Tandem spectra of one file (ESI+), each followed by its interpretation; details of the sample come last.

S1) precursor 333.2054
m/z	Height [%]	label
105.0697	8	C8H9+
107.0847	8	C8H11+
109.1016	100	C8H13+
110.1052	5
127.1113	6	C8H15O+
133.1015	6	C10H13+
134.0968	10
135.0806	30	C9H11O+ (loss of C11H18O3)
136.0844	5
161.0968	5	C11H13O+ (loss of C9H16O3)
163.0752	27	C10H11O2+ (loss of C10H18O2)
168.0996	7
179.1065	5	C11H15O2+ (loss of C9H14O2)
186.1123	14
188.0533	14
315.1961	17	C20H27O3+ (loss of H2O)
316.2003	5
333.2053	25	precursor
Call: Composition C20H29O4+; not identified further. Retention time: 190 s.

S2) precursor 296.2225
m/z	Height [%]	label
96.0810	40	C6H10N+
105.0697	40	C8H9+ (loss of C9H21NO3)
107.0854	64	C8H11+ (loss of C9H19NO3)
121.0999	29
125.0961	73	C8H13O+ (loss of C9H17NO2)
133.1016	42	C10H13+ (loss of C7H17NO3)
142.1589	43	C9H20N+ (loss of C8H10O3)
145.1010	62	C11H13+ (loss of C6H17NO3)
159.1163	67	C12H15+ (loss of C5H15NO3)
161.1318	31	C12H17+ (loss of C5H13NO3)
189.1637	39	C14H21+ (loss of C3H9NO3)
196.1341	34	C11H18NO2+ (loss of C6H12O)
201.1645	100	C15H21+ (loss of C2H9NO3)
202.1678	26
219.1748	48	C15H23O+ (loss of C2H7NO2)
260.2013	26	C17H26NO+ (loss of 2 H2O)
278.2129	96	C17H28NO2+ (loss of H2O)
296.2231	99	precursor
Call: Ion C17H30NO3+, likely [M+H]+ of C17H29NO3; structure open. Retention time: 208 s.

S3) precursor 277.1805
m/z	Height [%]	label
105.0715	17
107.0874	12
119.0855	11	C9H11+ (loss of C8H14O3)
121.1010	11	C9H13+ (loss of C8H12O3)
137.0599	100	C8H9O2+ (loss of C9H16O)
138.0620	11
145.1022	18	C11H13+ (loss of C6H12O3)
147.1158	18	C11H15+ (loss of C6H10O3)
149.0949	15	C10H13O+ (loss of C7H12O2)
161.1331	20	C12H17+ (loss of C5H8O3)
203.1796	13	C15H23+ (loss of C2H2O3)
231.1725	18
241.1926	13
249.1835	24	C16H25O2+ (loss of CO)
250.1851	15
261.2201	14
275.2005	30
277.1789	24	precursor
Call: Composition C17H25O3+; not identified further. Retention time: 271 s.

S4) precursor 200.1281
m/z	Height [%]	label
105.0693	8	C8H9+ (loss of C2H9NO3)
113.0230	11	C5H5O3+ (loss of C5H13N)
114.0253	5
116.0615	5
126.0549	36	C6H8NO2+ (loss of C4H10O)
141.0543	12	C7H9O3+ (loss of C3H9N)
144.0674	5
154.0860	90	C8H12NO2+ (loss of C2H6O)
155.0894	6
198.0943	26
200.1274	100	precursor
Call: Ion C10H18NO3+, likely [M+H]+ of C10H17NO3; structure open. Retention time: 174 s.

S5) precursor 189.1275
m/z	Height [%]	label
105.0704	19	C8H9+ (loss of C5H8O)
115.0539	19	C9H7+ (loss of C4H10O)
119.0857	28	C9H11+ (loss of C4H6O)
128.0614	12	C10H8+•
129.0690	11	C10H9+ (loss of C3H8O)
130.0770	11	C10H10+•
131.0855	17	C10H11+ (loss of C3H6O)
133.1035	9
141.0700	38	C11H9+ (loss of C2H8O)
143.0850	9	C11H11+ (loss of C2H6O)
145.1017	32	C11H13+ (loss of C2H4O)
147.0800	11	C10H11O+ (loss of C3H6)
147.1171	41	C11H15+ (loss of C2H2O)
156.0933	26	C12H12+•
157.0968	15
159.0805	23	C11H11O+ (loss of C2H6)
171.1164	17	C13H15+ (loss of H2O)
189.1280	100	precursor
Call: Composition C13H17O+; not identified further. Retention time: 184 s.

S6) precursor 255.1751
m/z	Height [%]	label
135.0799	24	C9H11O+ (loss of C9H12)
156.0936	26	C12H12+•
157.1024	15
167.0851	34	C13H11+ (loss of C5H12O)
169.0998	28
171.1164	15	C13H15+ (loss of C5H8O)
181.1003	28	C14H13+ (loss of C4H10O)
182.1092	25	C14H14+•
185.1333	19	C14H17+ (loss of C4H6O)
197.1327	100	C15H17+ (loss of C3H6O)
198.1365	20
207.1162	27	C16H15+ (loss of C2H8O)
211.1470	29	C16H19+ (loss of C2H4O)
212.1532	26
213.1634	54	C16H21+ (loss of C2H2O)
222.1428	15
237.1649	21	C18H21+ (loss of H2O)
255.1746	99	precursor
Call: Composition C18H23O+; not identified further. Retention time: 254 s.

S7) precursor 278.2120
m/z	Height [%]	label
105.0697	27	C8H9+ (loss of C9H19NO2)
107.0858	31	C8H11+ (loss of C9H17NO2)
117.0701	24	C9H9+ (loss of C8H19NO2)
119.0844	56	C9H11+ (loss of C8H17NO2)
121.1013	36	C9H13+ (loss of C8H15NO2)
131.0864	20	C10H11+ (loss of C7H17NO2)
133.1006	49	C10H13+ (loss of C7H15NO2)
145.1027	40
147.1165	100	C11H15+ (loss of C6H13NO2)
151.1113	28	C10H15O+ (loss of C7H13NO)
159.1172	37	C12H15+ (loss of C5H13NO2)
161.1318	49	C12H17+ (loss of C5H11NO2)
164.1431	32	C11H18N+ (loss of C6H10O2)
180.1384	50	C11H18NO+ (loss of C6H10O)
201.1637	90	C15H21+ (loss of C2H7NO2)
206.1547	27	C13H20NO+ (loss of C4H8O)
219.1734	35	C15H23O+ (loss of C2H5NO)
278.2118	71	precursor
Call: Composition C17H28NO2+; not identified further. Retention time: 206 s.

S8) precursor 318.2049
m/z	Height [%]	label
109.0648	8	C7H9O+
149.0826	23	C9H11NO+•
159.1142	10
166.0859	24	C9H12NO2+ (loss of C8H17NaO)
171.1164	7	C13H15+ (loss of C4H14NNaO3)
176.1516	7
180.9834	8
213.1314	8
240.9888	11
261.1496	7
271.1995	11
286.1783	100	C16H25NNaO2+ (loss of CH4O)
287.1812	14
299.1996	9
300.1938	20	C17H27NNaO2+ (loss of H2O)
301.1995	28	C17H28NNaO2+•
316.1574	8
318.2042	36	precursor
Call: Composition C17H29NNaO3+; not identified further. This ion alone may not settle the call. Retention time: 205 s.

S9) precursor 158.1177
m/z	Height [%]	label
127.0755	100	C7H11O2+ (loss of CH5N)
128.0788	17
158.1177	59	precursor
Call: Composition C8H16NO2+; not identified further. Retention time: 169 s.

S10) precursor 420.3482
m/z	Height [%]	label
105.0715	4
124.1117	5	C8H14N+
151.1353	3
164.1428	4	C11H18N+
182.1537	20	C11H20NO+
183.1581	4
220.2063	5	C15H26N+
253.1113	5
276.2320	20	C18H30NO+ (loss of C8H16O2)
277.2320	4
285.1357	5
294.2443	6	C18H32NO2+ (loss of C8H14O)
345.1421	8
366.3175	5	C26H40N+ (loss of 3 H2O)
384.3270	15	C26H42NO+ (loss of 2 H2O)
402.3365	15	C26H44NO2+ (loss of H2O)
403.3361	7
420.3477	100	precursor
Call: Ion C26H46NO3+, likely [M+H]+ of C26H45NO3; structure open. Retention time: 247 s.

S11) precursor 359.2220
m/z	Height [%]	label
105.0696	19	C8H9+
109.1011	100	C8H13+
110.1033	9
119.0847	8	C9H11+
121.0644	8	C8H9O+
127.1132	8
133.1013	33	C10H13+
143.0849	20	C11H11+
145.1006	9	C11H13+
146.0723	15	C10H10O+•
161.0956	50	C11H13O+ (loss of C11H18O3)
162.0987	10
171.0809	10	C12H11O+ (loss of C10H20O3)
179.1062	8	C11H15O2+ (loss of C11H16O2)
189.0911	34	C12H13O2+ (loss of C10H18O2)
341.2112	47	C22H29O3+ (loss of H2O)
342.2143	10
359.2214	29	precursor
Call: Composition C22H31O4+; not identified further. Retention time: 212 s.

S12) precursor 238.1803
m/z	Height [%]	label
93.0702	5	C7H9+ (loss of C7H15NO2)
95.0841	8
105.0693	31	C8H9+ (loss of C6H15NO2)
106.0732	6
107.0855	7	C8H11+ (loss of C6H13NO2)
119.0860	17	C9H11+ (loss of C5H13NO2)
133.1010	22	C10H13+ (loss of C4H11NO2)
135.1153	13
140.1068	12	C8H14NO+ (loss of C6H10O)
144.0944	6
158.1546	31	C9H20NO+ (loss of C5H4O)
161.1326	100	C12H17+ (loss of C2H7NO2)
162.1344	10
178.1590	10	C12H20N+ (loss of C2H4O2)
179.1421	13	C12H19O+ (loss of C2H5NO)
194.1509	6
220.1724	8
238.1802	25	precursor
Call: Ion C14H24NO2+, likely [M+H]+ of C14H23NO2; structure open. Retention time: 205 s.

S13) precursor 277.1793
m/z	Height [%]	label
105.0699	36	C8H9+ (loss of C9H16O3)
107.0854	35	C8H11+ (loss of C9H14O3)
119.0861	29	C9H11+ (loss of C8H14O3)
129.0692	11	C10H9+ (loss of C7H16O3)
133.1013	14	C10H13+ (loss of C7H12O3)
137.0955	14	C9H13O+ (loss of C8H12O2)
143.0876	12
145.1011	11	C11H13+ (loss of C6H12O3)
147.1161	100	C11H15+ (loss of C6H10O3)
157.1013	11	C12H13+ (loss of C5H12O3)
169.0858	25	C9H13O3+ (loss of C8H12)
171.1159	14	C13H15+ (loss of C4H10O3)
199.1467	20	C15H19+ (loss of C2H6O3)
201.1649	10	C15H21+ (loss of C2H4O3)
233.1898	20	C16H25O+ (loss of CO2)
245.1545	26	C16H21O2+ (loss of CH4O)
259.1698	11	C17H23O2+ (loss of H2O)
277.1797	53	precursor
Call: Composition C17H25O3+; not identified further. Retention time: 186 s.

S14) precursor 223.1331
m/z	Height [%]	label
97.0639	6	C6H9O+ (loss of C7H10O2)
105.0715	6
107.0486	7	C7H7O+ (loss of C6H12O2)
119.0841	10
125.0601	13	C7H9O2+ (loss of C6H10O)
137.0590	29	C8H9O2+ (loss of C5H10O)
138.0657	10
139.0720	9
145.0138	7
151.0797	12
163.1115	100	C11H15O+ (loss of C2H4O2)
164.1150	16
167.0703	85	C9H11O3+ (loss of C4H8)
168.0742	13
182.1043	19
184.1048	6
205.1234	22	C13H17O2+ (loss of H2O)
223.1348	19	precursor
Call: Composition C13H19O3+; not identified further. Retention time: 166 s.

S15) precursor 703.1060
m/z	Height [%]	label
169.0401	17
195.0220	26
198.0210	16
207.0579	8
213.0313	16
219.0231	8
225.0312	9
225.0702	7
230.9976	7
237.0319	20
239.0112	10
251.0476	14
254.0353	29
269.0582	44
667.1299	10	C22H25F2N6O16+ (loss of HCl)
685.0918	17	C22H24ClF2N6O15+ (loss of H2O)
687.0908	12	C22H24ClF2N5O16+•
703.1059	100	precursor
Call: Ion C22H26ClF2N6O16+; neutral C22H25ClF2N6O16, RDBE 12; structure open. Retention time: 251 s.

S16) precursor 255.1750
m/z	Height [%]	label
105.0691	19	C8H9+ (loss of C10H14O)
128.0617	20	C10H8+•
142.0788	25
143.0858	35	C11H11+ (loss of C7H12O)
155.0848	29	C12H11+ (loss of C6H12O)
156.0927	19	C12H12+•
157.1007	27	C12H13+ (loss of C6H10O)
167.0837	22
169.1005	28	C13H13+ (loss of C5H10O)
171.1165	19	C13H15+ (loss of C5H8O)
181.0999	21	C14H13+ (loss of C4H10O)
182.1085	32	C14H14+•
183.1128	29
197.1320	51	C15H17+ (loss of C3H6O)
207.1175	19	C16H15+ (loss of C2H8O)
212.1555	25	C16H20+•
213.1626	18	C16H21+ (loss of C2H2O)
255.1742	100	precursor
Call: Composition C18H23O+; not identified further. Retention time: 222 s.

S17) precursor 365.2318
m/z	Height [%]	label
105.0692	8	C8H9+
107.0849	5	C8H11+
119.0845	6	C9H11+
133.1026	6
139.0768	5
143.0850	8	C11H11+
145.1011	9	C11H13+
147.1168	18	C11H15+
155.0689	5
161.0957	6	C11H13O+
161.1317	12	C12H17+
193.1229	8	C12H17O2+ (loss of C9H16O3)
315.1952	40	C20H27O3+ (loss of CH6O2)
316.1987	5
333.2055	7	C20H29O4+ (loss of CH4O)
347.2211	100	C21H31O4+ (loss of H2O)
348.2245	20
365.2318	5	precursor
Call: Best ion formula, uncertain: C21H33O5+. Retention time: 197 s.

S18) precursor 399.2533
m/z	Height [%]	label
105.0707	15	C8H9+
109.1011	100	C8H13+
110.1043	11
119.0852	19	C9H11+
135.0796	15	C9H11O+
137.0968	10	C9H13O+
147.0803	19	C10H11O+
158.1073	13
159.0810	32	C11H11O+
173.0963	40	C12H13O+
179.1075	16	C11H15O2+
201.1269	36	C14H17O+ (loss of C11H18O3)
211.1110	11	C15H15O+ (loss of C10H20O3)
229.1225	54	C15H17O2+ (loss of C10H18O2)
230.1231	12
381.2429	56	C25H33O3+ (loss of H2O)
382.2440	11
399.2539	78	precursor
Call: Composition C25H35O4+; not identified further. Retention time: 254 s.

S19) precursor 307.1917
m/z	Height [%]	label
109.0648	18	C7H9O+ (loss of C11H18O3)
109.1020	100	C8H13+ (loss of C10H14O4)
110.1047	8
119.0857	5	C9H11+ (loss of C9H16O4)
127.1115	9	C8H15O+ (loss of C10H12O3)
137.0601	19	C8H9O2+ (loss of C10H18O2)
137.0960	5	C9H13O+ (loss of C9H14O3)
151.0757	7	C9H11O2+ (loss of C9H16O2)
153.0913	6	C9H13O2+ (loss of C9H14O2)
233.1178	10	C14H17O3+ (loss of C4H10O)
271.1689	6	C18H23O2+ (loss of 2 H2O)
289.1813	24	C18H25O3+ (loss of H2O)
290.1835	4
307.1918	38	precursor
Call: Composition C18H27O4+; not identified further. Retention time: 179 s.

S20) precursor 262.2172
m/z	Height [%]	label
91.0548	12	C7H7+ (loss of C10H21NO)
105.0698	23	C8H9+ (loss of C9H19NO)
107.0857	25	C8H11+ (loss of C9H17NO)
109.1011	14	C8H13+ (loss of C9H15NO)
119.0850	10	C9H11+ (loss of C8H17NO)
121.1005	52	C9H13+ (loss of C8H15NO)
133.1007	21	C10H13+ (loss of C7H15NO)
135.1171	34	C10H15+ (loss of C7H13NO)
140.1050	10
147.1166	42	C11H15+ (loss of C6H13NO)
161.1323	18	C12H17+ (loss of C5H11NO)
180.1379	73	C11H18NO+ (loss of C6H10)
181.1425	9
201.1628	17	C15H21+ (loss of C2H7NO)
203.1804	100	C15H23+ (loss of C2H5NO)
204.1812	20
206.1511	11
262.2169	67	precursor
Call: Composition C17H28NO+; not identified further. Retention time: 205 s.

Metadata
Sample origin: Cyanobacteria
Acquired on: maXis
Study: Cyanobacteria Plate 32 33 34
Accession: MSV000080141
